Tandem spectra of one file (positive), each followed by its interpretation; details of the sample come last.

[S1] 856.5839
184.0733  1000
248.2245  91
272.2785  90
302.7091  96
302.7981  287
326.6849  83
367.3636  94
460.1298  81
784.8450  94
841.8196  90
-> phosphatidylcholine; PC 42:9; C50H82NO8P; [M+H]+. Sum composition; the individual chains are not resolved. Retention 622 s. CE 30.
Fragment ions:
- 184.0733 C5H15NO4P+

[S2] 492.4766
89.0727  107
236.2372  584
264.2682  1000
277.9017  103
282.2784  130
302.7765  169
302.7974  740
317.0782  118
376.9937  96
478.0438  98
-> [M+H-H2O]+ of Cer 32:1;O2, C32H63NO3 (rule-based lipid annotation). Retention 622 s. CE 30.
Fragment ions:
- 236.2372 C16H30N+
- 264.2682 C18H34N+

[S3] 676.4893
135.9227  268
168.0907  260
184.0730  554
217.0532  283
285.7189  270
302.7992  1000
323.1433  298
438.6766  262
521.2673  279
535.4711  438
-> Precursor ion composition C36H71NO8P+; no structure assigned. Retention 622 s. CE 30.
Fragment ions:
- 184.0730 C5H15NO4P+

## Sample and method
Instrument: Thermo Q Exactive HF-X Orbitrap
Run type: pooled QC
Method: data-dependent MS2, positive mode
Sample: material: Hep3B Cells; chromatography: Reversed phase; Thermo Accucore C30 (150 x 2.1mm,2.6um)
Project: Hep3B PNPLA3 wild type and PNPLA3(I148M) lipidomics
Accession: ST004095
